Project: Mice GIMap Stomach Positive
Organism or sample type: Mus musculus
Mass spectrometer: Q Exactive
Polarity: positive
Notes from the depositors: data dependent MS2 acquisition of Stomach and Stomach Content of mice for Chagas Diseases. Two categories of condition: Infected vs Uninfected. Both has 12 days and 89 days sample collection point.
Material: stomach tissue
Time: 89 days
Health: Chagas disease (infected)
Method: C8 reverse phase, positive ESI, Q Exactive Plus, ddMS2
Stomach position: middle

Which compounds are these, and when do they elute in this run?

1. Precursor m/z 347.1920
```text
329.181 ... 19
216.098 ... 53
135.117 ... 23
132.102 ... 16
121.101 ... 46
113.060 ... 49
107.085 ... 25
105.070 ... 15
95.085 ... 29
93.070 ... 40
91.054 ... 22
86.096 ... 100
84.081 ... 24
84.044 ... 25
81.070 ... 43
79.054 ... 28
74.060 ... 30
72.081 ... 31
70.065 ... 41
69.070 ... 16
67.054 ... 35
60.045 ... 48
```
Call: Likely formula C14H26N4O6 ([M+H]+, ion C14H27N4O6+). It comes off at 1.41 min.
Fragment ions: 60.045 C2H6NO+; 67.054 C5H7+; 69.070 C5H9+; 70.065 C4H8N+; 72.081 C4H10N+; 74.060 C3H8NO+; 79.054 C6H7+; 81.070 C6H9+; 84.044 C4H6NO+; 84.081 C5H10N+; 86.096 C5H12N+; 91.054 C7H7+; 93.070 C7H9+; 95.085 C7H11+; 105.070 C8H9+; 107.085 C8H11+; 113.060 C6H9O2+; 121.101 C9H13+; 132.102 C6H14NO2+; 135.117 C10H15+; 216.098 C8H14N3O4+; 329.181 C14H25N4O5+

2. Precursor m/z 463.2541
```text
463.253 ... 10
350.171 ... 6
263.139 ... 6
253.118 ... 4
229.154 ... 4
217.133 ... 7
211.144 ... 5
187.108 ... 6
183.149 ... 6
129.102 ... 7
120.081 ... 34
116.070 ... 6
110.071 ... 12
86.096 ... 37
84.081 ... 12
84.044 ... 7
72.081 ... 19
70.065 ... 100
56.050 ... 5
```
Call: Likely formula C23H34N4O6 ([M+H]+, ion C23H35N4O6+). Class: Polypeptides. It comes off at 2.39 min.
Structure candidates for C23H34N4O6 [M+H]+, most likely first: CCC(C)C(N)C(=O)N1CCCC1C(=O)NC(Cc1ccccc1)C(=O)NC(CO)C(=O)O (in silico) 17%; CC(C)CC(N)C(=O)N1CCCC1C(=O)NC(Cc1ccccc1)C(=O)NC(CO)C(=O)O (in silico) 4%; CCC(C)C(NC(=O)C1CCCN1C(=O)C(N)Cc1ccccc1)C(=O)NC(CO)C(=O)O 3%; not listed 76%
Fragment ions: 56.050 C3H6N+; 70.065 C4H8N+; 72.081 C4H10N+; 84.044 C4H6NO+; 84.081 C5H10N+; 86.096 C5H12N+; 110.071 C5H8N3+; 116.070 C5H10NO2+; 120.081 C8H10N+; 129.102 C6H13N2O+; 183.149 C10H19N2O+; 187.108 C8H15N2O3+; 211.144 C11H19N2O2+; 217.133 C13H17N2O+; 229.154 C11H21N2O3+; 253.118 C12H17N2O4+; 263.139 C14H19N2O3+; 350.171 C17H24N3O5+; 463.253 C23H35N4O6+ precursor

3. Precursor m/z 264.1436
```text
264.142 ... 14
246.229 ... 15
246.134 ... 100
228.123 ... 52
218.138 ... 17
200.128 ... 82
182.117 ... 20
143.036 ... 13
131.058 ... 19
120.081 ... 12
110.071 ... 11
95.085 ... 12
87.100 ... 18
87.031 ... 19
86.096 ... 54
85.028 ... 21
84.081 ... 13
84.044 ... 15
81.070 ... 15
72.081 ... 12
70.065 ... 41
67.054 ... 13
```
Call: Likely formula C11H21NO6 ([M+H]+, ion C11H22NO6+). Class: Carboxylic acids and derivatives. It comes off at 0.57 min.
Structure candidates for C11H21NO6 [M+H]+, most likely first: CC(C)CC(NCC(=O)C(O)C(O)CO)C(=O)O 42%; CC(C)CC(NCC1(O)OCC(O)C1O)C(=O)O (in silico) 6%; CCC(C)C(NCC(=O)C(O)C(O)CO)C(=O)O 4%; not listed 48%
Fragment ions: 67.054 C5H7+; 70.065 C4H8N+; 72.081 C4H10N+; 81.070 C6H9+; 84.044 C4H6NO+; 84.081 C5H10N+; 85.028 C4H5O2+; 86.096 C5H12N+; 95.085 C7H11+; 120.081 C8H10N+; 182.117 C10H16NO2+; 200.128 C10H18NO3+; 218.138 C10H20NO4+; 228.123 C11H18NO4+; 246.134 C11H20NO5+; 264.142 C11H22NO6+ precursor

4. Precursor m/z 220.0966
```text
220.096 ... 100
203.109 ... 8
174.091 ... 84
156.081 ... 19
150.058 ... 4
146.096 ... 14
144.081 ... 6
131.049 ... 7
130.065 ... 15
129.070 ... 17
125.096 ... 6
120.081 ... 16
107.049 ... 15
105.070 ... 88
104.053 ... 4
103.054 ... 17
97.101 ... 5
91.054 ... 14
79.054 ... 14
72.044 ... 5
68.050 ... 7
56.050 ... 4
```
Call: The ion is C12H14NO3+. Class: Carboxylic acids and derivatives. It comes off at 2.44 min.
Fragment ions: 56.050 C3H6N+; 68.050 C4H6N+; 72.044 C3H6NO+; 79.054 C6H7+; 91.054 C7H7+; 103.054 C8H7+; 105.070 C8H9+; 107.049 C7H7O+; 120.081 C8H10N+; 129.070 C10H9+; 130.065 C9H8N+; 131.049 C9H7O+; 144.081 C10H10N+; 146.096 C10H12N+; 156.081 C11H10N+; 174.091 C11H12NO+; 220.096 C12H14NO3+ precursor

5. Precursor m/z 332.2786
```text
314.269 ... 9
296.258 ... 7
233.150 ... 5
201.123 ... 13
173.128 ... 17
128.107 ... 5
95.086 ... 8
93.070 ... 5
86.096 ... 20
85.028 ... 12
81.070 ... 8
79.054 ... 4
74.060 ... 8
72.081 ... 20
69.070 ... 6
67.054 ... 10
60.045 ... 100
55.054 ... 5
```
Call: Likely formula C18H37NO4 ([M+H]+, ion C18H38NO4+). It comes off at 2.63 min.
Fragment ions: 55.054 C4H7+; 60.045 C2H6NO+; 67.054 C5H7+; 69.070 C5H9+; 72.081 C4H10N+; 74.060 C3H8NO+; 79.054 C6H7+; 81.070 C6H9+; 85.028 C4H5O2+; 86.096 C5H12N+; 93.070 C7H9+; 95.086 C7H11+; 128.107 C7H14NO+; 296.258 C18H34NO2+; 314.269 C18H36NO3+

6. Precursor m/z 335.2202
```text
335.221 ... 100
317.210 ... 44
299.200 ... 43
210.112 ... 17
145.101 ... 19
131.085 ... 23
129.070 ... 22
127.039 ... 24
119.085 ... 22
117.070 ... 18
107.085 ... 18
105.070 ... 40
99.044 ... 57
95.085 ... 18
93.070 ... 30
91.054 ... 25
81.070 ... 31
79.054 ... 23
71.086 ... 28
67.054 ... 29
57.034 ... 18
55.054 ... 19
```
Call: The ion is C20H31O4+. It comes off at 2.53 min.
Fragment ions: 55.054 C4H7+; 57.034 C3H5O+; 67.054 C5H7+; 71.086 C5H11+; 79.054 C6H7+; 81.070 C6H9+; 91.054 C7H7+; 93.070 C7H9+; 95.085 C7H11+; 99.044 C5H7O2+; 105.070 C8H9+; 107.085 C8H11+; 117.070 C9H9+; 119.085 C9H11+; 127.039 C6H7O3+; 129.070 C10H9+; 131.085 C10H11+; 145.101 C11H13+; 299.200 C20H27O2+; 317.210 C20H29O3+; 335.221 C20H31O4+ precursor

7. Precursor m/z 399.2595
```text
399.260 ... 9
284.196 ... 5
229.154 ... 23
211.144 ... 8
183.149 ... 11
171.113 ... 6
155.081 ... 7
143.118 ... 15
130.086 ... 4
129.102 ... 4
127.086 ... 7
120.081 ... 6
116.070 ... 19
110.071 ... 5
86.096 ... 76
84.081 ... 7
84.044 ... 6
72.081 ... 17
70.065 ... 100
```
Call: Likely formula C19H34N4O5 ([M+H]+, ion C19H35N4O5+). Class: Polypeptides. It comes off at 2.42 min.
Structure candidates for C19H34N4O5 [M+H]+, most likely first: CCC(C)C(NC(=O)CN)C(=O)NC(C(=O)N1CCCC1C(=O)O)C(C)CC (in silico) 7%; CCC(C)C(NC(=O)CN)C(=O)NC(CC(C)C)C(=O)N1CCCC1C(=O)O (in silico) 6%; not listed 87%
Fragment ions: 70.065 C4H8N+; 72.081 C4H10N+; 84.044 C4H6NO+; 84.081 C5H10N+; 86.096 C5H12N+; 110.071 C5H8N3+; 116.070 C5H10NO2+; 120.081 C8H10N+; 127.086 C6H11N2O+; 129.102 C6H13N2O+; 130.086 C6H12NO2+; 143.118 C7H15N2O+; 155.081 C7H11N2O2+; 171.113 C8H15N2O2+; 183.149 C10H19N2O+; 211.144 C11H19N2O2+; 229.154 C11H21N2O3+; 284.196 C14H26N3O3+; 399.260 C19H35N4O5+ precursor

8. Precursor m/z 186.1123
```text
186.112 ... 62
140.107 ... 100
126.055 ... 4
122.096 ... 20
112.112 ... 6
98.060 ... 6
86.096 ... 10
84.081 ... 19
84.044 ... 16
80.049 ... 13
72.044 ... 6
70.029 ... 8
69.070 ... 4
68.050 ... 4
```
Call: The ion is C9H16NO3+. Class: Carboxylic acids and derivatives. It comes off at 2.41 min.
Fragment ions: 68.050 C4H6N+; 69.070 C5H9+; 70.029 C3H4NO+; 72.044 C3H6NO+; 80.049 C5H6N+; 84.044 C4H6NO+; 84.081 C5H10N+; 86.096 C5H12N+; 98.060 C5H8NO+; 112.112 C7H14N+; 122.096 C8H12N+; 126.055 C6H8NO2+; 140.107 C8H14NO+; 186.112 C9H16NO3+ precursor
